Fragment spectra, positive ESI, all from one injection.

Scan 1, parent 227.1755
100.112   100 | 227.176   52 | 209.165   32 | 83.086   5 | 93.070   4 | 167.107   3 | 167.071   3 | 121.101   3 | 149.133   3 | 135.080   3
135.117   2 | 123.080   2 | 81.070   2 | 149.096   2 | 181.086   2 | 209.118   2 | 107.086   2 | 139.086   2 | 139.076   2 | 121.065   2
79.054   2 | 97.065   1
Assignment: Composition C12H23N2O2+; not identified further. Observed at 0.1 min.
Peak assignments: 83.086: C6H11+; 100.112: C6H14N+; 209.165: C12H21N2O+ (loss of H2O); 227.176: C12H23N2O2+ (precursor)

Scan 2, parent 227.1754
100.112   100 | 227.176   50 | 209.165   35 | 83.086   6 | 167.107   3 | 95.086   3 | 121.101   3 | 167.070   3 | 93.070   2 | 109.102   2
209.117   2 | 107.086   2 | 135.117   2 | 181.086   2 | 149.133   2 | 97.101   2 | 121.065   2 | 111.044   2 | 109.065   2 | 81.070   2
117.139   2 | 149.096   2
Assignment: Composition C12H23N2O2+; not identified further. Observed at 0.2 min.
Peak assignments: 83.086: C6H11+; 100.112: C6H14N+; 209.165: C12H21N2O+ (loss of H2O); 227.176: C12H23N2O2+ (precursor)

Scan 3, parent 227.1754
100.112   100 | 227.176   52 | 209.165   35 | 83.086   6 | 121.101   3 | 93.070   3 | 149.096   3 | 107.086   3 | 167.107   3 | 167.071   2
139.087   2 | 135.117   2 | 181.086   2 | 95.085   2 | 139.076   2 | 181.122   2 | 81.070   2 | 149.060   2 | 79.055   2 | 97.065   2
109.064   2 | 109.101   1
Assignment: Composition C12H23N2O2+; not identified further. Observed at 0.3 min.
Peak assignments: 83.086: C6H11+; 100.112: C6H14N+; 209.165: C12H21N2O+ (loss of H2O); 227.176: C12H23N2O2+ (precursor)

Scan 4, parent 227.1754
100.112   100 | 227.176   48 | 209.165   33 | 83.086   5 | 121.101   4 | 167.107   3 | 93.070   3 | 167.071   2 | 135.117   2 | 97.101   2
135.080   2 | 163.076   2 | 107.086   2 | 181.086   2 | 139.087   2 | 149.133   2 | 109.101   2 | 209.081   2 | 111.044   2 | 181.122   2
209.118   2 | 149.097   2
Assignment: Composition C12H23N2O2+; not identified further. Observed at 0.4 min.
Peak assignments: 83.086: C6H11+; 100.112: C6H14N+; 209.165: C12H21N2O+ (loss of H2O); 227.176: C12H23N2O2+ (precursor)

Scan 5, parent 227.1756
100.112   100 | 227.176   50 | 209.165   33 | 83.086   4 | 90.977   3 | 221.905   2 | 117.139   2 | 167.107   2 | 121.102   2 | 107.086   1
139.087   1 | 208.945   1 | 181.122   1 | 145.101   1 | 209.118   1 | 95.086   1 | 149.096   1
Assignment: Composition C12H23N2O2+; not identified further. Observed at 0.5 min.
Peak assignments: 83.086: C6H11+; 100.112: C6H14N+; 209.165: C12H21N2O+ (loss of H2O); 227.176: C12H23N2O2+ (precursor)

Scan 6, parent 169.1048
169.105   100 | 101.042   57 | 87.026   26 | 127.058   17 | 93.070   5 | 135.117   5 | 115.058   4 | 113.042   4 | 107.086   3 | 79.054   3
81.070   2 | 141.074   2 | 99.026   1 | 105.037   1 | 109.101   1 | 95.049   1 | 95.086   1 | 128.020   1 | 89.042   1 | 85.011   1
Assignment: Composition C10H17S+; not identified further. Observed at 0.7 min.
Peak assignments: 79.054: C6H7+ (loss of C4H10S); 87.026: C4H7S+ (loss of C6H10); 93.070: C7H9+ (loss of C3H8S); 101.042: C5H9S+ (loss of C5H8); 107.086: C8H11+ (loss of C2H6S); 113.042: C6H9S+ (loss of C4H8); 115.058: C6H11S+ (loss of C4H6); 127.058: C7H11S+ (loss of C3H6); 135.117: C10H15+ (loss of H2S); 169.105: C10H17S+ (precursor)

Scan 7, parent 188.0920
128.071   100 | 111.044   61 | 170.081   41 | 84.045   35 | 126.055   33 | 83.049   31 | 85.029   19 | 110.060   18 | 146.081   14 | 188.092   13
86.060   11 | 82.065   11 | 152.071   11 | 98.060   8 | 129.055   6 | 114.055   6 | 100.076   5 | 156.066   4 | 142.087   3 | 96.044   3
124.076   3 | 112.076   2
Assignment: Composition C8H14NO4+; not identified further. Observed at 0.7 min.
Peak assignments: 82.065: C5H8N+; 83.049: C5H7O+; 84.045: C4H6NO+; 85.029: C4H5O2+; 86.060: C4H8NO+; 98.060: C5H8NO+ (loss of C3H6O3); 100.076: C5H10NO+ (loss of C3H4O3); 110.060: C6H8NO+ (loss of C2H6O3); 111.044: C6H7O2+ (loss of C2H7NO2); 114.055: C5H8NO2+ (loss of C3H6O2); 126.055: C6H8NO2+ (loss of C2H6O2); 128.071: C6H10NO2+ (loss of C2H4O2); 129.055: C6H9O3+ (loss of C2H5NO); 146.081: C6H12NO3+ (loss of C2H2O); 152.071: C8H10NO2+ (loss of 2 H2O); 170.081: C8H12NO3+ (loss of H2O); 188.092: C8H14NO4+ (precursor)

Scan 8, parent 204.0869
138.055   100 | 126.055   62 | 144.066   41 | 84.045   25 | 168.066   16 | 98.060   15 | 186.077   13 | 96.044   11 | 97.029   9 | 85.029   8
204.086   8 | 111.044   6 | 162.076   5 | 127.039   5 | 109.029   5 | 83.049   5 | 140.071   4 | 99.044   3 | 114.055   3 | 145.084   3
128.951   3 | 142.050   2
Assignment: Composition C8H14NO5+; not identified further. Possibly formed in the source. Observed at 0.8 min.
Peak assignments: 83.049: C5H7O+; 84.045: C4H6NO+; 85.029: C4H5O2+; 96.044: C5H6NO+; 97.029: C5H5O2+; 98.060: C5H8NO+; 109.029: C6H5O2+ (loss of C2H9NO3); 111.044: C6H7O2+ (loss of C2H7NO3); 126.055: C6H8NO2+ (loss of C2H6O3); 127.039: C6H7O3+ (loss of C2H7NO2); 138.055: C7H8NO2+ (loss of CH6O3); 144.066: C6H10NO3+ (loss of C2H4O2); 162.076: C6H12NO4+ (loss of C2H2O); 168.066: C8H10NO3+ (loss of 2 H2O); 186.077: C8H12NO4+ (loss of H2O); 204.086: C8H14NO5+ (precursor)

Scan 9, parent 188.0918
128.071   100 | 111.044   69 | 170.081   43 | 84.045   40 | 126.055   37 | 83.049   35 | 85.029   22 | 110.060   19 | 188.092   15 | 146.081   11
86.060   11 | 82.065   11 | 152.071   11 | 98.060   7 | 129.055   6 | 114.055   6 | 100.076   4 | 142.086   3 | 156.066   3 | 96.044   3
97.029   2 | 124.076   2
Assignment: Composition C8H14NO4+; not identified further. Observed at 0.8 min.
Peak assignments: 82.065: C5H8N+; 83.049: C5H7O+; 84.045: C4H6NO+; 85.029: C4H5O2+; 86.060: C4H8NO+; 98.060: C5H8NO+ (loss of C3H6O3); 100.076: C5H10NO+ (loss of C3H4O3); 110.060: C6H8NO+ (loss of C2H6O3); 111.044: C6H7O2+ (loss of C2H7NO2); 114.055: C5H8NO2+ (loss of C3H6O2); 126.055: C6H8NO2+ (loss of C2H6O2); 128.071: C6H10NO2+ (loss of C2H4O2); 129.055: C6H9O3+ (loss of C2H5NO); 146.081: C6H12NO3+ (loss of C2H2O); 152.071: C8H10NO2+ (loss of 2 H2O); 170.081: C8H12NO3+ (loss of H2O); 188.092: C8H14NO4+ (precursor)

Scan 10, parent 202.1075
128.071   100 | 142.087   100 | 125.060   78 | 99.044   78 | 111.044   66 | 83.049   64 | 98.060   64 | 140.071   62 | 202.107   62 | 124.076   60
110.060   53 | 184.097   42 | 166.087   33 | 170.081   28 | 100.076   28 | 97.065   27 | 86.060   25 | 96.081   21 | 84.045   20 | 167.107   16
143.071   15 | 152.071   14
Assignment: Composition C9H16NO4+; not identified further. Observed at 0.9 min.
Peak assignments: 83.049: C5H7O+; 84.045: C4H6NO+; 86.060: C4H8NO+; 96.081: C6H10N+; 97.065: C6H9O+; 98.060: C5H8NO+; 99.044: C5H7O2+; 100.076: C5H10NO+; 110.060: C6H8NO+ (loss of C3H8O3); 111.044: C6H7O2+ (loss of C3H9NO2); 124.076: C7H10NO+ (loss of C2H6O3); 125.060: C7H9O2+ (loss of C2H7NO2); 128.071: C6H10NO2+ (loss of C3H6O2); 140.071: C7H10NO2+ (loss of C2H6O2); 142.087: C7H12NO2+ (loss of C2H4O2); 143.071: C7H11O3+ (loss of C2H5NO); 152.071: C8H10NO2+ (loss of CH6O2); 166.087: C9H12NO2+ (loss of 2 H2O); 170.081: C8H12NO3+ (loss of CH4O); 184.097: C9H14NO3+ (loss of H2O); 202.107: C9H16NO4+ (precursor)

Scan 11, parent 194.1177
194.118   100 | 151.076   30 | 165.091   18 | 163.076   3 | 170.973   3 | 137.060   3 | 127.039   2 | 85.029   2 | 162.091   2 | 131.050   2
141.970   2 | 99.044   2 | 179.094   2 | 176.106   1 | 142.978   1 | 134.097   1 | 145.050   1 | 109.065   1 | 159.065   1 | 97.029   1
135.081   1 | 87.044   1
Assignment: Composition C11H16NO2+; not identified further. Observed at 0.9 min.
Peak assignments: 85.029: C4H5O2+; 99.044: C5H7O2+ (loss of C6H9N); 131.050: C9H7O+ (loss of C2H9NO); 134.097: C9H12N+ (loss of C2H4O2); 137.060: C8H9O2+ (loss of C3H7N); 151.076: C9H11O2+ (loss of C2H5N); 162.091: C10H12NO+ (loss of CH4O); 163.076: C10H11O2+ (loss of CH5N); 165.091: C10H13O2+ (loss of CH3N); 194.118: C11H16NO2+ (precursor)

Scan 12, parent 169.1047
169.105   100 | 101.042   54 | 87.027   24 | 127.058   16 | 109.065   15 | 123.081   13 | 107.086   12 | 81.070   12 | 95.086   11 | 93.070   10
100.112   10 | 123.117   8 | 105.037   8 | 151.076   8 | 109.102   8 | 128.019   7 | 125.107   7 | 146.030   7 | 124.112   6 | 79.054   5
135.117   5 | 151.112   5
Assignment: Composition C10H17S+; not identified further. Observed at 0.9 min.
Peak assignments: 79.054: C6H7+ (loss of C4H10S); 81.070: C6H9+ (loss of C4H8S); 87.027: C4H7S+ (loss of C6H10); 93.070: C7H9+ (loss of C3H8S); 95.086: C7H11+ (loss of C3H6S); 101.042: C5H9S+ (loss of C5H8); 107.086: C8H11+ (loss of C2H6S); 109.102: C8H13+ (loss of C2H4S); 123.117: C9H15+ (loss of CH2S); 127.058: C7H11S+ (loss of C3H6); 135.117: C10H15+ (loss of H2S); 169.105: C10H17S+ (precursor)

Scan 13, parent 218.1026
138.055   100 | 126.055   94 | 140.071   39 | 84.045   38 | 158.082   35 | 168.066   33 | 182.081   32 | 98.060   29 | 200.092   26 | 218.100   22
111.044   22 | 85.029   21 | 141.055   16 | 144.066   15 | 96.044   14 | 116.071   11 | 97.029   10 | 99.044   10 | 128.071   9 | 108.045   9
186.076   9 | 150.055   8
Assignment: Composition C9H16NO5+; not identified further. Observed at 0.9 min.
Peak assignments: 84.045: C4H6NO+; 85.029: C4H5O2+; 96.044: C5H6NO+; 97.029: C5H5O2+; 98.060: C5H8NO+; 99.044: C5H7O2+; 108.045: C6H6NO+; 111.044: C6H7O2+; 116.071: C5H10NO2+; 126.055: C6H8NO2+ (loss of C3H8O3); 128.071: C6H10NO2+ (loss of C3H6O3); 138.055: C7H8NO2+ (loss of C2H8O3); 140.071: C7H10NO2+ (loss of C2H6O3); 141.055: C7H9O3+ (loss of C2H7NO2); 144.066: C6H10NO3+ (loss of C3H6O2); 150.055: C8H8NO2+ (loss of CH8O3); 158.082: C7H12NO3+ (loss of C2H4O2); 168.066: C8H10NO3+ (loss of CH6O2); 182.081: C9H12NO3+ (loss of 2 H2O); 186.076: C8H12NO4+ (loss of CH4O); 200.092: C9H14NO4+ (loss of H2O)

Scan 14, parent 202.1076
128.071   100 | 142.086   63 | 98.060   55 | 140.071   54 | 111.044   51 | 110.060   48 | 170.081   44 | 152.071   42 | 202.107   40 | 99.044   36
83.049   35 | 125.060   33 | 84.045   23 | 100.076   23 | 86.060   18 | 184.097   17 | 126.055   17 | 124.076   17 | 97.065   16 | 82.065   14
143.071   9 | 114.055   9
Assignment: Composition C9H16NO4+; not identified further. Observed at 1.0 min.
Peak assignments: 82.065: C5H8N+; 83.049: C5H7O+; 84.045: C4H6NO+; 86.060: C4H8NO+; 97.065: C6H9O+; 98.060: C5H8NO+; 99.044: C5H7O2+; 100.076: C5H10NO+; 110.060: C6H8NO+ (loss of C3H8O3); 111.044: C6H7O2+ (loss of C3H9NO2); 114.055: C5H8NO2+ (loss of C4H8O2); 124.076: C7H10NO+ (loss of C2H6O3); 125.060: C7H9O2+ (loss of C2H7NO2); 126.055: C6H8NO2+ (loss of C3H8O2); 128.071: C6H10NO2+ (loss of C3H6O2); 140.071: C7H10NO2+ (loss of C2H6O2); 142.086: C7H12NO2+ (loss of C2H4O2); 143.071: C7H11O3+ (loss of C2H5NO); 152.071: C8H10NO2+ (loss of CH6O2); 170.081: C8H12NO3+ (loss of CH4O); 184.097: C9H14NO3+ (loss of H2O); 202.107: C9H16NO4+ (precursor)

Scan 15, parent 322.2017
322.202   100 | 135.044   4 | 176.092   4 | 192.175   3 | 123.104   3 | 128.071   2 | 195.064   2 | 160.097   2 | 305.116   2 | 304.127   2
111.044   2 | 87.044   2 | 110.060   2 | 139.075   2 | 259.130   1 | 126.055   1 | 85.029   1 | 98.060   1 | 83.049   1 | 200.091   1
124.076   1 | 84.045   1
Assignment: Tentative composition C18H28NO4+. Observed at 1.0 min.
Peak assignments: 83.049: C5H7O+; 84.045: C4H6NO+; 85.029: C4H5O2+; 87.044: C4H7O2+; 98.060: C5H8NO+; 110.060: C6H8NO+; 111.044: C6H7O2+; 124.076: C7H10NO+; 126.055: C6H8NO2+; 128.071: C6H10NO2+; 135.044: C8H7O2+; 139.075: C8H11O2+; 160.097: C7H14NO3+; 176.092: C7H14NO4+; 192.175: C13H22N+; 195.064: C10H11O4+; 200.091: C9H14NO4+; 322.202: C18H28NO4+ (precursor)

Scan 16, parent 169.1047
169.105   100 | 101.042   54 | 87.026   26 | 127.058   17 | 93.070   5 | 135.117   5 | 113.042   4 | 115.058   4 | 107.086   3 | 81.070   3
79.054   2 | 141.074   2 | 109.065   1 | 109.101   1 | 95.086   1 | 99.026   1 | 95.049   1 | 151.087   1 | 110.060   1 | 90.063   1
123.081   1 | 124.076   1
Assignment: Composition C10H17S+; not identified further. Observed at 1.0 min.
Peak assignments: 79.054: C6H7+ (loss of C4H10S); 81.070: C6H9+ (loss of C4H8S); 87.026: C4H7S+ (loss of C6H10); 93.070: C7H9+ (loss of C3H8S); 101.042: C5H9S+ (loss of C5H8); 107.086: C8H11+ (loss of C2H6S); 113.042: C6H9S+ (loss of C4H8); 115.058: C6H11S+ (loss of C4H6); 127.058: C7H11S+ (loss of C3H6); 135.117: C10H15+ (loss of H2S); 169.105: C10H17S+ (precursor)

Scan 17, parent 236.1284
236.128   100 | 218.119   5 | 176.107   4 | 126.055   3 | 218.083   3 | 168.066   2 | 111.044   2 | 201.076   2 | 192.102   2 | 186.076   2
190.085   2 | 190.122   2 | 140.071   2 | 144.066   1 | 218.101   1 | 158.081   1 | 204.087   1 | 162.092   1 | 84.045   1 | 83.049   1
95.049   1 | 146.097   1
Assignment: Composition C13H18NO3+; not identified further. Observed at 1.0 min.
Peak assignments: 83.049: C5H7O+; 84.045: C4H6NO+; 95.049: C6H7O+; 111.044: C6H7O2+; 126.055: C6H8NO2+; 140.071: C7H10NO2+ (loss of C6H8O); 144.066: C6H10NO3+ (loss of C7H8); 146.097: C10H12N+ (loss of C3H6O3); 158.081: C7H12NO3+ (loss of C6H6); 162.092: C10H12NO+ (loss of C3H6O2); 168.066: C8H10NO3+ (loss of C5H8); 176.107: C11H14NO+ (loss of C2H4O2); 192.102: C11H14NO2+ (loss of C2H4O); 218.119: C13H16NO2+ (loss of H2O); 236.128: C13H18NO3+ (precursor)

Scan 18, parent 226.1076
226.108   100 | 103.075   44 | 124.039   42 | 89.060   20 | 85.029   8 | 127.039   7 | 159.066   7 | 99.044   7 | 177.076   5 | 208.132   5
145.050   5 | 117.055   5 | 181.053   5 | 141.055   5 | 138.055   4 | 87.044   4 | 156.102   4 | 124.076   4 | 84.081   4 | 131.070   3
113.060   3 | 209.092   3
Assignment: Formula only (level 4): C11H15NO4, [M+H]+. Observed at 1.0 min.
Peak assignments: 84.081: C5H10N+; 85.029: C4H5O2+; 87.044: C4H7O2+; 89.060: C4H9O2+; 99.044: C5H7O2+; 103.075: C5H11O2+; 113.060: C6H9O2+; 117.055: C5H9O3+; 124.039: C6H6NO2+; 124.076: C7H10NO+; 127.039: C6H7O3+ (loss of C5H9NO); 131.070: C6H11O3+ (loss of C5H5NO); 138.055: C7H8NO2+ (loss of C4H8O2); 141.055: C7H9O3+ (loss of C4H7NO); 145.050: C6H9O4+ (loss of C5H7N); 156.102: C8H14NO2+ (loss of C3H2O2); 159.066: C7H11O4+ (loss of C4H5N); 226.108: C11H16NO4+ (precursor)

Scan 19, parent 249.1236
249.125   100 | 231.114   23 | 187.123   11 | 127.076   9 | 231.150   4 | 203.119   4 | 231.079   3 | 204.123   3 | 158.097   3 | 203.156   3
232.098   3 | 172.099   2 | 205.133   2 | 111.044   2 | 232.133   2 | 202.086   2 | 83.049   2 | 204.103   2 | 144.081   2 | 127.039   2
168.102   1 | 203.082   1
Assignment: C13H17N2O3+; most likely C13H16N2O3 as [M+H]+. No structure assigned. Observed at 1.0 min.
Peak assignments: 83.049: C5H7O+; 111.044: C6H7O2+; 127.039: C6H7O3+; 127.076: C7H11O2+; 144.081: C10H10N+; 158.097: C11H12N+ (loss of C2H5NO3); 168.102: C9H14NO2+ (loss of C4H3NO); 187.123: C12H15N2+ (loss of CH2O3); 202.086: C12H12NO2+ (loss of CH5NO); 203.082: C11H11N2O2+ (loss of C2H6O); 204.103: C12H14NO2+ (loss of CH3NO); 231.114: C13H15N2O2+ (loss of H2O); 232.098: C13H14NO3+ (loss of NH3); 249.125: C13H17N2O3+ (precursor)

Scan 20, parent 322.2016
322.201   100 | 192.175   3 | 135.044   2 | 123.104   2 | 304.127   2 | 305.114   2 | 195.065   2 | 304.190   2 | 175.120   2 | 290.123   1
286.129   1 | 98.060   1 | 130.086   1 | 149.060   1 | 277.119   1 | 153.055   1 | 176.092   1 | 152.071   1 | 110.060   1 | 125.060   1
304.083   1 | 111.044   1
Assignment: Composition C18H28NO4+; not identified further. Observed at 1.1 min.
Peak assignments: 98.060: C5H8NO+; 110.060: C6H8NO+; 111.044: C6H7O2+; 125.060: C7H9O2+; 130.086: C6H12NO2+; 135.044: C8H7O2+; 149.060: C9H9O2+; 152.071: C8H10NO2+; 153.055: C8H9O3+; 176.092: C7H14NO4+; 192.175: C13H22N+; 195.065: C10H11O4+; 304.190: C18H26NO3+ (loss of H2O); 322.201: C18H28NO4+ (precursor)

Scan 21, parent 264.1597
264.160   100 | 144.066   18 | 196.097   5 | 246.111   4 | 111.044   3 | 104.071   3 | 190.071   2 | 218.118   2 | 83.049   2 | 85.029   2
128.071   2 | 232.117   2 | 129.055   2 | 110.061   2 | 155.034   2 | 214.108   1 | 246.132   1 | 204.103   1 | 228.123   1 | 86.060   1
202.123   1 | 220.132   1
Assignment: Composition C15H22NO3+; not identified further. Observed at 1.1 min.
Peak assignments: 83.049: C5H7O+; 85.029: C4H5O2+; 86.060: C4H8NO+; 104.071: C4H10NO2+; 110.061: C6H8NO+; 111.044: C6H7O2+; 128.071: C6H10NO2+; 129.055: C6H9O3+; 144.066: C6H10NO3+; 196.097: C10H14NO3+ (loss of C5H8); 202.123: C13H16NO+ (loss of C2H6O2); 204.103: C12H14NO2+ (loss of C3H8O); 218.118: C13H16NO2+ (loss of C2H6O); 264.160: C15H22NO3+ (precursor)

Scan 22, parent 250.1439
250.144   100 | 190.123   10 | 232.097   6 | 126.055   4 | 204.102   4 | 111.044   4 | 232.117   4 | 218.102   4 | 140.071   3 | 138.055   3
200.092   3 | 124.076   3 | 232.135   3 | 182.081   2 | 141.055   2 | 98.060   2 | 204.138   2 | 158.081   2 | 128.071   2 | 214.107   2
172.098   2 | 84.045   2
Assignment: Composition C14H20NO3+; not identified further. Observed at 1.1 min.
Peak assignments: 84.045: C4H6NO+; 98.060: C5H8NO+; 111.044: C6H7O2+; 124.076: C7H10NO+; 126.055: C6H8NO2+; 128.071: C6H10NO2+; 138.055: C7H8NO2+; 140.071: C7H10NO2+; 141.055: C7H9O3+; 158.081: C7H12NO3+ (loss of C7H8); 172.098: C8H14NO3+ (loss of C6H6); 182.081: C9H12NO3+ (loss of C5H8); 190.123: C12H16NO+ (loss of C2H4O2); 204.102: C12H14NO2+ (loss of C2H6O); 204.138: C13H18NO+ (loss of CH2O2); 250.144: C14H20NO3+ (precursor)

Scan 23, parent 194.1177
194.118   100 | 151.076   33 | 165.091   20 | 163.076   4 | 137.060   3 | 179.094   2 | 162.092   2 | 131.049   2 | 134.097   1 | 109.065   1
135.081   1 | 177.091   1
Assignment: Composition C11H16NO2+; not identified further. Likely class: Tetrahydroisoquinolines. Observed at 1.1 min.
Peak assignments: 131.049: C9H7O+ (loss of C2H9NO); 134.097: C9H12N+ (loss of C2H4O2); 137.060: C8H9O2+ (loss of C3H7N); 151.076: C9H11O2+ (loss of C2H5N); 162.092: C10H12NO+ (loss of CH4O); 163.076: C10H11O2+ (loss of CH5N); 165.091: C10H13O2+ (loss of CH3N); 194.118: C11H16NO2+ (precursor)

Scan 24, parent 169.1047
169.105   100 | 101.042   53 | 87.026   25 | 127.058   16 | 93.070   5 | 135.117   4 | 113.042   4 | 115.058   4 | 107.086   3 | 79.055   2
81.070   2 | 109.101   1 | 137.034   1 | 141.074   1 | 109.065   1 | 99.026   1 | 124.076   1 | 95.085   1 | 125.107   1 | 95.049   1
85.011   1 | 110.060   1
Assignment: Composition C10H17S+; not identified further. Observed at 1.1 min.
Peak assignments: 79.055: C6H7+ (loss of C4H10S); 81.070: C6H9+ (loss of C4H8S); 87.026: C4H7S+ (loss of C6H10); 93.070: C7H9+ (loss of C3H8S); 101.042: C5H9S+ (loss of C5H8); 107.086: C8H11+ (loss of C2H6S); 113.042: C6H9S+ (loss of C4H8); 115.058: C6H11S+ (loss of C4H6); 127.058: C7H11S+ (loss of C3H6); 135.117: C10H15+ (loss of H2S); 169.105: C10H17S+ (precursor)

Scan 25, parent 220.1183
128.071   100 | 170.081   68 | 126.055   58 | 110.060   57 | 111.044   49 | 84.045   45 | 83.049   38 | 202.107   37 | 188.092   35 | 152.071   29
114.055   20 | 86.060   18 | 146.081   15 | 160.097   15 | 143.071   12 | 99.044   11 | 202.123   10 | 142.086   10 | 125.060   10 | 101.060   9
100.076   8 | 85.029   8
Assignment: C9H18NO5+; most likely C9H17NO5 as [M+H]+. No structure assigned. Observed at 1.1 min.
Peak assignments: 83.049: C5H7O+; 84.045: C4H6NO+; 85.029: C4H5O2+; 86.060: C4H8NO+; 99.044: C5H7O2+; 100.076: C5H10NO+; 101.060: C5H9O2+; 110.060: C6H8NO+; 111.044: C6H7O2+; 114.055: C5H8NO2+; 125.060: C7H9O2+ (loss of C2H9NO3); 126.055: C6H8NO2+ (loss of C3H10O3); 128.071: C6H10NO2+ (loss of C3H8O3); 142.086: C7H12NO2+ (loss of C2H6O3); 143.071: C7H11O3+ (loss of C2H7NO2); 146.081: C6H12NO3+ (loss of C3H6O2); 152.071: C8H10NO2+ (loss of CH8O3); 160.097: C7H14NO3+ (loss of C2H4O2); 170.081: C8H12NO3+ (loss of CH6O2); 188.092: C8H14NO4+ (loss of CH4O); 202.107: C9H16NO4+ (loss of H2O)

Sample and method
Source given for the study: Ocean Environmental Samples
MS platform: Q Exactive
Method: Q Exactive
Dataset: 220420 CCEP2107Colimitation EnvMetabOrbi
Tags: Ocean
Repository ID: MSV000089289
